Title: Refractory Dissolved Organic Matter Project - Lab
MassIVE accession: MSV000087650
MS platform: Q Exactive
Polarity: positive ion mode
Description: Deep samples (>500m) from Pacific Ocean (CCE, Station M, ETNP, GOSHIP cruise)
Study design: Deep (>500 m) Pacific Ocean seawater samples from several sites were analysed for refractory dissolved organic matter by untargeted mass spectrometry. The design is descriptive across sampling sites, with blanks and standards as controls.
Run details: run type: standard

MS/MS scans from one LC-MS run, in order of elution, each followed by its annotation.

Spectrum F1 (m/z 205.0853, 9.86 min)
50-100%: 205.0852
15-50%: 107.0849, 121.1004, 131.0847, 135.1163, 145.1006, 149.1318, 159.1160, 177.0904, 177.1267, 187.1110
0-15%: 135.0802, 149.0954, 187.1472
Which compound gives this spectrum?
Peaks explained: 177.0904 C11H13O2+, 149.0954 C10H13O+, 135.0802 C9H11O+, 131.0847 C10H11+, 121.1004 C9H13+, 107.0849 C8H11+. Ion formula C12H13O3+; adduct and structure open. Estimated probability 0.94.

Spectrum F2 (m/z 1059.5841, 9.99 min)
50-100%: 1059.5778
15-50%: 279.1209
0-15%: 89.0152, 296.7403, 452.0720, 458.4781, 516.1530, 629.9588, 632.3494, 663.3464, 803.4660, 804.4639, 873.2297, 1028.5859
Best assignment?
Unknown.

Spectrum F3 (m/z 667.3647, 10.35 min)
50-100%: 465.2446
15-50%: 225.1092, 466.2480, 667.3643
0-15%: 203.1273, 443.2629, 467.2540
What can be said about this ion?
Assigned ions: 443.2629 C23H39O8+, 225.1092 C10H18NaO4+. Ion C33H56NaO12+, likely [M+Na]+ of C33H56O12; structure open. Likely class: Glycerolipids. Estimated probability 0.99.
Ranked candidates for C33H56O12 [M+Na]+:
  COC(=O)CCCCCCCC(=O)OCC(COC(=O)CCCCCCCC(=O)OC)OC(=O)CCCCCCCC(=O)OC (in silico), p=0.20
  other, p=0.80

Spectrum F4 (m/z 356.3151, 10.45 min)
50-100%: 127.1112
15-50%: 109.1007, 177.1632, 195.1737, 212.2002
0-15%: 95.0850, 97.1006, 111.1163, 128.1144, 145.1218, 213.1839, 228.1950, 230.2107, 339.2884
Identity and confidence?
Fragment formulas: 212.2002 C13H26NO+, 127.1112 C8H15O+. Ion formula C21H42NO3+; adduct and structure open. Estimated probability 0.94.

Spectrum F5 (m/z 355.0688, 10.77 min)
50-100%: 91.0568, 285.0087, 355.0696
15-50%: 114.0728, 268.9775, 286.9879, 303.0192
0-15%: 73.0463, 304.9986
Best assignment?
Not annotated.

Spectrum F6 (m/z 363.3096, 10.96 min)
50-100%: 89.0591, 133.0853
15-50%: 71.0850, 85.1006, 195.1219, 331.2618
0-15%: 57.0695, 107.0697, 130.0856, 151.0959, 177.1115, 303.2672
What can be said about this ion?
Fragment formulas: 195.1219 C8H19O5+, 107.0697 C4H11O3+, 85.1006 C6H13+, 71.0850 C5H11+. [M+H]+ of C20H42O5: 3,6,9,12-Tetraoxatetracosan-1-ol, CCCCCCCCCCCCOCCOCCOCCOCCO, or an isomer much like it. Likely class: Organooxygen compounds. Estimated probability 0.91.
Ranked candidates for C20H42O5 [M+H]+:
  3,6,9,12-Tetraoxatetracosan-1-ol, CCCCCCCCCCCCOCCOCCOCCOCCO, p=0.48
  2-[2-[2-[2-(3-methylundecoxy)ethoxy]ethoxy]ethoxy]ethanol, CCCCCCCCC(C)CCOCCOCCOCCOCCO, p=0.04
  other, p=0.48

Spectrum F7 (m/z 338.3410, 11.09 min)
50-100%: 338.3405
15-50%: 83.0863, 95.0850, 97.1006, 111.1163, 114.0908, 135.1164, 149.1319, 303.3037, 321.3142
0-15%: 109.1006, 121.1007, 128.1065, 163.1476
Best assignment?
Main product ions: 321.3142 C22H41O+, 303.3037 C22H39+, 97.1006 C7H13+. Ion C22H44NO+, likely [M+H]+ of C22H43NO; structure open. Likely class: Fatty Acyls. Estimated probability 1.00.

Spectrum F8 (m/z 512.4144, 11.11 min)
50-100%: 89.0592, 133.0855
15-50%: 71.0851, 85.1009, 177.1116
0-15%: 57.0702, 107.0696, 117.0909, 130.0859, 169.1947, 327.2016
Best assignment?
Assigned ions: 177.1116 C8H17O4+, 133.0855 C6H13O3+, 89.0592 C4H9O2+. Ion formula C26H58NO8+; adduct and structure open. Likely class: Organooxygen compounds. Estimated probability 0.99.

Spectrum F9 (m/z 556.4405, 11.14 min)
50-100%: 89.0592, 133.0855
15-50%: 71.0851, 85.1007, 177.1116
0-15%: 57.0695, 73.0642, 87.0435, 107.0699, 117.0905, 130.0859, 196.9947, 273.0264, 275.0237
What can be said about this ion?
Assigned ions: 177.1116 C8H17O4+, 133.0855 C6H13O3+, 89.0592 C4H9O2+, 85.1007 C6H13+. Ion formula C28H62NO9+; adduct and structure open. Likely class: Organooxygen compounds. Estimated probability 1.00.

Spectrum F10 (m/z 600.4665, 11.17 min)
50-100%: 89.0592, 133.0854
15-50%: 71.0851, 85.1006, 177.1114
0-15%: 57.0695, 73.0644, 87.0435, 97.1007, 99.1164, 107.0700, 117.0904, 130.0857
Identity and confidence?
Fragment formulas: 177.1114 C8H17O4+, 133.0854 C6H13O3+, 89.0592 C4H9O2+, 85.1006 C6H13+. Ion formula C30H66NO10+; adduct and structure open. Likely class: Organooxygen compounds. Estimated probability 1.00.

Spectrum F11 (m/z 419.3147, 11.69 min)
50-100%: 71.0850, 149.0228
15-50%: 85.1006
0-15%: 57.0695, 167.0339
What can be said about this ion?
Fragment formulas: 149.0228 C8H5O3+, 85.1006 C6H13+, 71.0850 C5H11+. Precursor ion composition C26H43O4+; no structure assigned.

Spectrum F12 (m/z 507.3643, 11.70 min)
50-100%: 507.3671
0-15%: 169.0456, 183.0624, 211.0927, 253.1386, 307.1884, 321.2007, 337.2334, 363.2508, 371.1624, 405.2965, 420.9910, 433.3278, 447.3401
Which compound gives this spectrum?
Unknown.

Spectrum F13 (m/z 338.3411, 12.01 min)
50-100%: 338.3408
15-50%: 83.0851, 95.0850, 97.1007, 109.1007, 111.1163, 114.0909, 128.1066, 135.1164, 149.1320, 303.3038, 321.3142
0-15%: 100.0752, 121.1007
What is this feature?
Fragment formulas: 321.3142 C22H41O+, 303.3038 C22H39+, 135.1164 C10H15+, 111.1163 C8H15+, 97.1007 C7H13+, 83.0851 C6H11+. Ion C22H44NO+, likely [M+H]+ of C22H43NO; structure open. Likely class: Fatty Acyls. Estimated probability 0.98.

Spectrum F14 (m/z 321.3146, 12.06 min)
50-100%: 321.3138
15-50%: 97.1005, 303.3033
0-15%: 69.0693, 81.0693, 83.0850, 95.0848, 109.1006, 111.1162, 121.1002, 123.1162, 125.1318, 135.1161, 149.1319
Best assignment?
Fragments: 303.3033 C22H39+, 97.1005 C7H13+, 83.0850 C6H11+. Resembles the [M+H-H2O]+ spectrum of FA 18:1 (m/z 265.2526); the precursor differs by +C4H8. Ion formula C22H41O+. Most simply C4H8 more (longer chain), position undetermined. Possibly an in-source product of F13.

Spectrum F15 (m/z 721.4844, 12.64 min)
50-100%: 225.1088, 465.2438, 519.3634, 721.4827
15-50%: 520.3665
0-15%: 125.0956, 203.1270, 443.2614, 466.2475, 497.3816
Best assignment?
Main product ions: 519.3634 C29H52NaO6+, 497.3816 C29H53O6+, 465.2438 C23H38NaO8+, 225.1088 C10H18NaO4+, 203.1270 C10H19O4+, 125.0956 C8H13O+. Ion C39H70NaO10+, likely [M+Na]+ of C39H70O10; structure open. Likely class: Glycerolipids. Estimated probability 0.98.
Ranked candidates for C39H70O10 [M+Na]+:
  CCCCCCCCCCCCCCCC(=O)OCC(COC(=O)CCCCCCCC(=O)OC)OC(=O)CCCCCCCC(=O)OC (in silico), p=0.16
  CCCCCCCCCCCCCCCC(=O)OC(COC(=O)CCCCCCCC(=O)OC)COC(=O)CCCCCCCC(=O)OC (in silico), p=0.05
  other, p=0.79

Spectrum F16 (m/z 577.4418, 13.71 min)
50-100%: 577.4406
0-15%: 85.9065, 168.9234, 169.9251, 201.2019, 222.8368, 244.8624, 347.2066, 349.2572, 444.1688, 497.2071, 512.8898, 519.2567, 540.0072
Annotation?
Unknown.

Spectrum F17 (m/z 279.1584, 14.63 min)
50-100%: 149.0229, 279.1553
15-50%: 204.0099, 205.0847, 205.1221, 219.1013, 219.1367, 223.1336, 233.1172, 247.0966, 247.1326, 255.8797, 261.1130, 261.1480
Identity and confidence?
Main product ions: 219.1013 C13H15O3+, 149.0229 C8H5O3+. Ion formula C16H23O4+; adduct and structure open. Estimated probability 1.00.
Ranked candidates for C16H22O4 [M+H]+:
  Dibutyl phthalate, CCCCOC(=O)c1ccccc1C(=O)OCCCC, p=0.07
  Octyl hydrogen phthalate, CCCCCCCCOC(=O)c1ccccc1C(=O)O, p=0.04
  Diisobutyl phthalate, CC(C)COC(=O)c1ccccc1C(=O)OCC(C)C, p=0.04
  other, p=0.85

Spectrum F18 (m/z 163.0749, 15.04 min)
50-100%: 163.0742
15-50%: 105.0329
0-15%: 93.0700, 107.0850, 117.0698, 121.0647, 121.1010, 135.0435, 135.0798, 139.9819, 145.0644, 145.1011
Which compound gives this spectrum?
Main product ions: 145.0644 C10H9O+, 135.0798 C9H11O+, 121.0647 C8H9O+, 117.0698 C9H9+, 107.0850 C8H11+, 105.0329 C7H5O+. Ion formula C10H11O2+; adduct and structure open. Estimated probability 1.00.

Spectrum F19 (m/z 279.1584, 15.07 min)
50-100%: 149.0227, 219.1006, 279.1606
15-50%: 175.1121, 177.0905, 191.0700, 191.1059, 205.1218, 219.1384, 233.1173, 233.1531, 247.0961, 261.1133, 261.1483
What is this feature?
Fragments: 219.1006 C13H15O3+, 191.1059 C12H15O2+, 149.0227 C8H5O3+. Ion C16H23O4+, likely [M+H]+ of C16H22O4; structure open. Estimated probability 0.95.

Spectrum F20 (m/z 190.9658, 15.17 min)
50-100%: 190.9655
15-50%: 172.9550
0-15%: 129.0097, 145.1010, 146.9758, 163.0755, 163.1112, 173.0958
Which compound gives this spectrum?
Main product ions: 172.9550 C7H3Cl2O+, 146.9758 C6H5Cl2+. Ion C7H5Cl2O2+, likely [M+H]+ of C7H4Cl2O2; structure open. Likely class: Benzene and substituted derivatives. Estimated probability 0.98.
Ranked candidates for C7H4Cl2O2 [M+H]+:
  2,4-Dichlorobenzoic acid, O=C(O)c1ccc(Cl)cc1Cl, p=0.21
  2,6-dichlorobenzoic acid, O=C(O)c1c(Cl)cccc1Cl, p=0.10
  2,5-dichlorobenzoic acid, O=C(O)c1cc(Cl)ccc1Cl, p=0.09
  3,4-dichlorobenzoic acid, O=C(O)c1ccc(Cl)c(Cl)c1, p=0.05
  2,3-dichlorobenzoic acid, O=C(O)c1cccc(Cl)c1Cl, p=0.05
  other, p=0.50

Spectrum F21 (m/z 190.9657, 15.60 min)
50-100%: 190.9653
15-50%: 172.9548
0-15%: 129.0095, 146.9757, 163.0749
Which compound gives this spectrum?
Fragments: 172.9548 C7H3Cl2O+, 146.9757 C6H5Cl2+. Ion C7H5Cl2O2+, likely [M+H]+ of C7H4Cl2O2; structure open. Likely class: Benzene and substituted derivatives. Estimated probability 0.99.
Ranked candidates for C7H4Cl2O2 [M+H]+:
  2,4-Dichlorobenzoic acid, O=C(O)c1ccc(Cl)cc1Cl, p=0.21
  2,6-dichlorobenzoic acid, O=C(O)c1c(Cl)cccc1Cl, p=0.10
  2,5-dichlorobenzoic acid, O=C(O)c1cc(Cl)ccc1Cl, p=0.09
  3,4-dichlorobenzoic acid, O=C(O)c1ccc(Cl)c(Cl)c1, p=0.05
  2,3-dichlorobenzoic acid, O=C(O)c1cccc(Cl)c1Cl, p=0.05
  other, p=0.50
